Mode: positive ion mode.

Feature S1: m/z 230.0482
(70.065,17%) (C4H8N+);(84.081,9%) (C5H10N+);(102.091,8%);(115.021,12%) (C5H7OS+);(125.060,8%) (C7H9O2+);(126.055,30%) (C6H8NO2+);(133.032,28%) (C5H9O2S+);(134.035,24%) (C8H6O2+•);(135.028,26%);(140.071,9%) (C7H10NO2+);(146.092,16%);(156.048,8%) (C7H10NOS+);(184.043,100%) (C8H10NO2S+);(230.048,81%) (C9H12NO4S+ (precursor))
Result: Best ion formula, uncertain: C9H12NO4S+. RT = 34 s

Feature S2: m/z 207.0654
(84.960,16%);(105.071,2%);(119.086,8%) (C9H11+);(143.997,6%);(147.081,7%);(149.061,2%);(161.060,100%) (C10H9O2+);(161.132,16%);(162.055,7%);(189.055,55%) (C11H9O3+);(207.065,7%) (C11H11O4+ (precursor))
Result: Likely formula C11H10O4 ([M+H]+, ion C11H11O4+). RT = 143 s

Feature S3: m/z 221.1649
(72.081,52%) (C4H10N+);(79.883,4%);(90.977,4%);(105.070,24%) (C8H9+);(133.065,26%) (C9H9O+);(204.139,100%) (C13H18NO+);(205.141,8%);(221.165,44%) (C13H21N2O+ (precursor))
Result: Likely formula C13H20N2O ([M+H]+, ion C13H21N2O+). RT = 120 s

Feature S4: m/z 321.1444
(70.066,52%) (C4H8N+);(84.081,7%) (C5H10N+);(86.096,5%) (C5H12N+);(112.076,39%) (C6H10NO+);(122.097,7%) (C8H12N+);(148.112,20%) (C10H14N+);(152.072,5%) (C8H10NO2+);(169.134,5%) (C9H17N2O+);(271.031,4%);(285.124,71%) (C16H17N2O3+);(286.127,6%);(303.133,64%) (C16H19N2O4+);(304.202,18%);(321.144,100%) (C16H21N2O5+ (precursor))
Result: Likely formula C16H20N2O5 ([M+H]+, ion C16H21N2O5+). RT = 50 s.
Chance of each structure for C16H20N2O5 [M+H]+: Cc1ncc(CO)c(Cc2nc(C)c(O)c(CO)c2CO)c1O (0.34); 5-(3-carboxypropanoylamino)-2-piperidin-1-ylbenzoic acid, O=C(O)CCC(=O)Nc1ccc(N2CCCCC2)c(C(=O)O)c1 (0.12); something else (0.54)

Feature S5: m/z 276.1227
(55.055,19%) (C4H7+);(59.050,2%);(70.066,8%) (C4H8N+);(83.049,10%) (C5H7O+);(84.081,2%);(101.060,26%) (C5H9O2+);(176.071,82%) (C10H10NO2+);(220.028,2%);(248.023,2%);(266.034,9%);(276.123,100%) (C15H18NO4+ (precursor))
Result: The ion is C15H18NO4+. RT = 140 s

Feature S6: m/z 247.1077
(132.081,8%) (C9H10N+);(144.081,18%) (C10H10N+);(146.060,5%) (C9H8NO+);(156.081,100%) (C11H10N+);(157.084,6%);(160.075,8%) (C10H10NO+);(170.061,14%) (C11H8NO+);(174.091,26%) (C11H12NO+);(184.076,6%) (C12H10NO+);(188.071,13%) (C11H10NO2+);(202.087,20%) (C12H12NO2+);(212.071,5%) (C13H10NO2+);(229.097,14%) (C13H13N2O2+);(230.082,26%) (C13H12NO3+)
Result: Likely formula C13H14N2O3 ([M+H]+, ion C13H15N2O3+). RT = 86 s.
Chance of each structure for C13H14N2O3 [M+H]+: O=C(O)C1Cc2c([nH]c3ccccc23)C(CO)N1 (0.43); 2-amino-5-(1H-indol-3-yl)-4-oxopentanoic acid, NC(CC(=O)Cc1c[nH]c2ccccc12)C(=O)O (0.04); something else (0.53)

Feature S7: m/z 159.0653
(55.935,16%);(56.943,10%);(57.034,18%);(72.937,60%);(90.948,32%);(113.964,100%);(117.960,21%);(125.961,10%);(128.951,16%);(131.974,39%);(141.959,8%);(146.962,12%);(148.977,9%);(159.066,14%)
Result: No annotation. RT = 127 s

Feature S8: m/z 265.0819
(55.055,4%);(72.081,38%);(84.081,6%);(112.076,5%) (C6H10NO+);(130.086,6%);(164.071,8%) (C9H10NO2+);(177.054,5%);(177.066,18%) (C9H9N2O2+);(219.076,15%) (C11H11N2O3+);(221.056,60%) (C10H9N2O4+);(226.893,8%);(247.072,100%) (C12H11N2O4+);(248.075,4%);(265.083,77%) (C12H13N2O5+ (precursor))
Result: Best ion formula, uncertain: C12H13N2O5+. RT = 119 s

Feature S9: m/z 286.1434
(55.055,11%) (C4H7+);(59.050,1%);(83.049,4%) (C5H7O+);(101.060,14%) (C5H9O2+);(186.091,59%) (C12H12NO+);(187.095,3%);(286.144,100%) (C17H20NO3+ (precursor))
Result: The ion is C17H20NO3+. RT = 132 s

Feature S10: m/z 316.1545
(55.055,9%) (C4H7+);(70.066,27%) (C4H8N+);(84.081,6%) (C5H10N+);(86.097,5%) (C5H12N+);(101.060,8%) (C5H9O2+);(115.871,5%);(157.098,11%);(216.103,30%) (C13H14NO2+);(229.155,12%);(235.087,5%);(285.136,8%) (C17H19NO3+•);(299.103,20%);(316.154,100%) (C18H22NO4+ (precursor))
Result: The ion is C18H22NO4+. RT = 73 s

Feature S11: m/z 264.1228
(55.055,6%) (C4H7+);(70.066,10%) (C4H8N+);(72.082,6%) (C4H10N+);(84.081,12%) (C5H10N+);(101.060,9%) (C5H9O2+);(116.071,31%) (C5H10NO2+);(120.081,26%) (C8H10N+);(146.061,47%) (C9H8NO+);(150.092,8%) (C9H12NO+);(164.071,65%) (C9H10NO2+);(208.883,10%);(221.092,8%);(222.845,6%);(264.122,100%) (C14H18NO4+ (precursor))
Result: Likely formula C14H17NO4 ([M+H]+, ion C14H18NO4+). RT = 131 s

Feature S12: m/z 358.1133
(84.081,7%) (C5H10N+);(122.061,6%) (C7H8NO+);(123.044,6%) (C7H7O2+);(134.060,5%) (C8H8NO+);(150.056,26%) (C8H8NO2+);(151.039,51%) (C8H7O3+);(178.051,22%) (C9H8NO3+);(179.034,100%) (C9H7O4+);(180.039,5%);(182.046,9%);(196.061,16%) (C9H10NO4+);(227.139,8%);(238.073,10%);(247.077,5%)
Result: The ion is C15H20NO9+. Likely class: Carboxylic acids and derivatives. RT = 57 s

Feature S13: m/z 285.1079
(70.065,4%) (C4H8N+);(84.081,27%) (C5H10N+);(106.936,4%);(130.086,8%) (C6H12NO2+);(134.096,100%) (C9H12N+);(145.868,4%);(162.832,4%);(197.129,32%) (C10H17N2O2+);(239.102,5%) (C11H15N2O4+);(282.108,4%)
Result: Best formula C12H16N2O6 as [M+H]+; not identified further. RT = 114 s

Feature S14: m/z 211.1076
(55.055,6%) (C4H7+);(70.065,24%) (C4H8N+);(86.097,6%) (C5H12N+);(101.060,8%) (C5H9O2+);(106.065,9%) (C7H8N+);(128.951,7%);(150.092,100%) (C9H12NO+);(164.071,8%) (C9H10NO2+);(168.102,29%) (C9H14NO2+);(176.071,30%) (C10H10NO2+);(192.102,9%);(193.096,7%);(194.081,10%) (C10H12NO3+);(211.108,7%) (C10H15N2O3+ (precursor))
Result: Likely formula C10H14N2O3 ([M+H]+, ion C10H15N2O3+). RT = 116 s.
Chance of each structure for C10H14N2O3 [M+H]+: NC(=O)c1ccn(CCCCC(=O)O)c1 (in silico) (0.10); something else (0.90)

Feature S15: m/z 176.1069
(55.935,8%);(70.066,6%) (C4H8N+);(94.065,18%) (C6H8N+);(119.073,20%) (C8H9N+•);(128.951,19%);(132.081,6%) (C9H10N+);(135.946,7%);(146.961,26%);(148.112,100%) (C10H14N+);(149.116,13%);(153.956,5%);(158.097,70%) (C11H12N+);(160.076,30%) (C10H10NO+);(176.107,73%) (C11H14NO+ (precursor))
Result: The ion is C11H14NO+. RT = 38 s

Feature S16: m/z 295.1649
(55.055,13%) (C4H7+);(83.049,4%) (C5H7O+);(84.081,13%) (C5H10N+);(100.076,12%) (C5H10NO+);(101.060,26%) (C5H9O2+);(112.075,3%) (C6H10NO+);(138.091,3%) (C8H12NO+);(140.071,6%) (C7H10NO2+);(149.108,10%) (C9H13N2+);(177.103,20%) (C10H13N2O+);(178.087,20%) (C10H12NO2+);(195.112,10%);(277.155,5%) (C15H21N2O3+);(295.165,100%) (C15H23N2O4+ (precursor))
Result: The ion is C15H23N2O4+. RT = 66 s

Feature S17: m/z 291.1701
(70.066,11%) (C4H8N+);(72.081,4%) (C4H10N+);(83.050,4%);(84.081,31%) (C5H10N+);(86.097,4%) (C5H12N+);(101.060,11%) (C5H9O2+);(116.071,3%);(130.087,5%) (C6H12NO2+);(173.108,13%) (C11H13N2+);(191.118,94%) (C11H15N2O+);(210.124,6%);(229.741,3%);(273.054,5%);(291.169,100%) (C16H23N2O3+ (precursor))
Result: Best ion formula, uncertain: C16H23N2O3+. RT = 33 s

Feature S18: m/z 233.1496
(56.050,8%) (C3H6N+);(58.066,3%);(70.066,3%);(74.060,100%) (C3H8NO+);(84.045,4%) (C4H6NO+);(84.081,7%) (C5H10N+);(86.097,27%) (C5H12N+);(101.071,5%) (C4H9N2O+);(132.102,33%) (C6H14NO2+);(169.134,3%);(186.113,4%);(187.144,24%) (C9H19N2O2+);(215.140,5%) (C10H19N2O3+);(233.151,11%) (C10H21N2O4+ (precursor))
Result: The ion is C10H21N2O4+. RT = 31 s

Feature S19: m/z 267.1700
(55.055,14%) (C4H7+);(72.081,73%) (C4H10N+);(74.060,17%) (C3H8NO+);(84.960,14%);(101.060,24%) (C5H9O2+);(137.060,65%) (C8H9O2+);(166.086,18%) (C9H12NO2+);(167.082,47%) (C8H11N2O2+);(179.071,21%) (C10H11O3+);(192.911,7%);(248.900,14%);(250.144,84%) (C14H20NO3+);(251.148,7%);(267.171,100%) (C14H23N2O3+ (precursor))
Result: The ion is C14H23N2O3+. Likely class: Phenols. RT = 55 s

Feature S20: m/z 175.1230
(70.066,2%) (C4H8N+);(84.081,1%);(88.022,1%);(94.065,8%) (C6H8N+);(116.070,1%);(120.081,1%);(132.081,2%) (C9H10N+);(134.097,2%) (C9H12N+);(143.073,2%);(148.112,29%) (C10H14N+);(151.938,2%);(158.097,13%) (C11H12N+);(160.100,1%);(175.123,100%) (C11H15N2+ (precursor))
Result: The ion is C11H15N2+. RT = 39 s

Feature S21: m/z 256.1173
(70.066,26%) (C4H8N+);(84.081,74%) (C5H10N+);(101.060,31%) (C5H9O2+);(120.081,17%) (C8H10N+);(130.087,30%) (C6H12NO2+);(136.076,25%) (C8H10NO+);(138.055,23%) (C7H8NO2+);(156.066,17%) (C7H10NO3+);(167.033,32%) (C8H7O4+);(192.065,57%) (C10H10NO3+);(209.129,17%);(210.113,28%) (C11H16NO3+);(238.072,26%);(256.119,100%) (C12H18NO5+ (precursor))
Result: Best ion formula, uncertain: C12H18NO5+. This ion alone may not settle the call. RT = 32 s

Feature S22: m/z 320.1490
(55.055,9%) (C4H7+);(84.081,9%) (C5H10N+);(101.060,19%) (C5H9O2+);(202.086,32%) (C12H12NO2+);(220.097,29%) (C12H14NO3+);(277.130,17%) (C15H19NO4+•);(278.132,5%);(320.150,100%) (C17H22NO5+ (precursor))
Result: Best ion formula, uncertain: C17H22NO5+. RT = 120 s

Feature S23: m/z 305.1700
(55.055,7%) (C4H7+);(82.066,7%) (C5H8N+);(84.081,10%) (C5H10N+);(86.097,13%) (C5H12N+);(100.076,100%) (C5H10NO+);(101.060,7%) (C5H9O2+);(116.071,8%) (C5H10NO2+);(128.071,4%);(132.102,12%) (C6H14NO2+);(145.097,3%);(146.081,67%) (C6H12NO3+);(187.087,16%) (C11H11N2O+);(259.165,29%) (C12H23N2O4+);(277.028,3%)
Result: Likely formula C13H24N2O6 ([M+H]+, ion C13H25N2O6+). Likely class: Carboxylic acids and derivatives. RT = 57 s.
Chance of each structure for C13H24N2O6 [M+H]+: CCC(C)C(NC(=O)C(NC(C)C(=O)O)C(C)O)C(=O)O (in silico) (0.05); CCC(C)C(NC(=O)C(C)NC(C(=O)O)C(C)O)C(=O)O (in silico) (0.05); something else (0.90)

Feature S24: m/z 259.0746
(84.081,3%);(114.038,5%) (C5H8NS+);(142.032,100%) (C6H8NOS+);(156.157,3%);(170.028,18%) (C7H8NO2S+);(189.006,3%);(221.154,3%);(232.073,14%);(241.064,28%) (C10H13N2O3S+)
Result: Likely formula C10H14N2O4S ([M+H]+, ion C10H15N2O4S+). Likely class: Carboxylic acids and derivatives. RT = 73 s

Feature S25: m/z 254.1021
(55.055,22%) (C4H7+);(59.050,3%);(83.049,7%) (C5H7O+);(84.081,8%) (C5H10N+);(101.060,35%) (C5H9O2+);(110.097,2%);(112.039,9%) (C5H6NO2+);(134.097,2%);(136.076,2%);(140.034,93%) (C6H6NO3+);(154.050,100%) (C7H8NO3+);(195.113,5%);(236.091,2%);(254.103,19%) (C12H16NO5+ (precursor))
Result: The ion is C12H16NO5+. Likely class: Pyridines and derivatives. RT = 57 s

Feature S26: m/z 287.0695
(70.066,9%) (C4H8N+);(81.034,31%) (C5H5O+);(84.081,24%) (C5H10N+);(98.060,22%) (C5H8NO+);(100.076,15%) (C5H10NO+);(110.060,8%) (C6H8NO+);(126.055,18%) (C6H8NO2+);(128.071,8%) (C6H10NO2+);(138.037,38%) (C7H8NS+);(184.043,100%) (C8H10NO2S+);(229.064,8%) (C9H13N2O3S+);(241.065,27%) (C10H13N2O3S+);(259.075,55%) (C10H15N2O4S+);(287.071,66%) (C11H15N2O5S+ (precursor))
Result: The ion is C11H15N2O5S+. RT = 37 s

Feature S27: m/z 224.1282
(55.055,15%) (C4H7+);(70.065,2%);(83.049,3%) (C5H7O+);(84.081,3%) (C5H10N+);(93.070,2%);(101.060,28%) (C5H9O2+);(121.065,3%) (C8H9O+);(124.076,68%) (C7H10NO+);(161.107,7%);(165.054,2%);(180.102,3%) (C10H14NO2+);(207.113,12%);(207.149,7%);(224.128,100%) (C12H18NO3+ (precursor))
Result: The ion is C12H18NO3+. RT = 54 s

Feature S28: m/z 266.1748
(55.055,5%) (C4H7+);(70.065,1%) (C4H8N+);(84.081,1%) (C5H10N+);(101.060,8%) (C5H9O2+);(137.107,5%);(166.123,27%) (C10H16NO+);(187.076,3%);(189.091,14%) (C12H13O2+);(204.139,5%) (C13H18NO+);(220.029,2%);(224.129,6%) (C12H18NO3+);(231.102,2%);(249.113,1%);(266.175,100%) (C15H24NO3+ (precursor))
Result: The ion is C15H24NO3+. RT = 140 s

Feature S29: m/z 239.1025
(55.055,4%) (C4H7+);(84.081,12%) (C5H10N+);(94.065,8%) (C6H8N+);(101.060,14%) (C5H9O2+);(122.024,14%) (C6H4NO2+);(148.112,14%) (C10H14N+);(175.123,27%);(193.134,7%);(194.118,5%);(211.144,21%);(221.045,5%);(221.129,7%);(222.076,100%) (C11H12NO4+);(223.080,5%)
Result: The ion is C11H15N2O4+. RT = 139 s

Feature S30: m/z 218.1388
(111.928,5%);(142.087,6%) (C7H12NO2+);(154.123,100%) (C9H16NO+);(172.134,73%) (C9H18NO2+);(174.924,6%)
Result: The ion is C10H20NO4+. RT = 67 s

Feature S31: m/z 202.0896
(70.066,4%);(84.081,5%) (C5H10N+);(86.096,5%) (C5H12N+);(97.065,14%) (C6H9O+);(98.024,5%) (C4H4NO2+);(116.035,4%);(124.076,5%) (C7H10NO+);(125.060,100%) (C7H9O2+);(126.063,4%);(142.087,7%) (C7H12NO2+);(146.081,5%);(156.138,10%);(184.097,9%);(185.063,17%) (C9H13O2S+)
Result: The ion is C9H16NO2S+. RT = 32 s

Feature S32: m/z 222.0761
(55.055,70%) (C4H7+);(58.066,8%) (C3H8N+);(59.050,12%) (C3H7O+);(83.049,34%) (C5H7O+);(84.081,5%);(101.060,92%) (C5H9O2+);(119.049,3%);(122.024,100%) (C6H4NO2+);(140.034,25%) (C6H6NO3+);(163.075,3%);(176.071,5%) (C10H10NO2+);(178.122,5%);(204.066,5%) (C11H10NO3+);(222.077,90%) (C11H12NO4+ (precursor))
Result: The ion is C11H12NO4+. This ion alone may not settle the call. May be an in-source fragment of S29. RT = 138 s

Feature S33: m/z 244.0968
(79.054,3%);(84.081,4%);(86.097,5%);(96.044,67%) (C5H6NO+);(103.054,43%) (C8H7+);(107.049,19%) (C7H7O+);(110.905,2%);(131.049,53%) (C9H7O+);(149.060,10%) (C9H9O2+);(170.096,4%) (C12H12N+);(244.097,100%) (C14H14NO3+ (precursor))
Result: The ion is C14H14NO3+. Likely class: Phenylpropanoic acids. RT = 131 s.
Chance of each structure for C14H14NO3 [M]+: 2-(3-hydroxypyridin-1-ium-1-yl)-3-phenylpropanoate, O=C(O)C(Cc1ccccc1)[n+]1cccc(O)c1 (0.30); something else (0.70)

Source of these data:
Organism or sample type: Rattus norvegicus
MS platform: Q Exactive
Preparation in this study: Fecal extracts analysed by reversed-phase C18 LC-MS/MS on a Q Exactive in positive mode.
Sample: material: feces; treatment: control diet
Study: ONR Primary - Rat - fecal
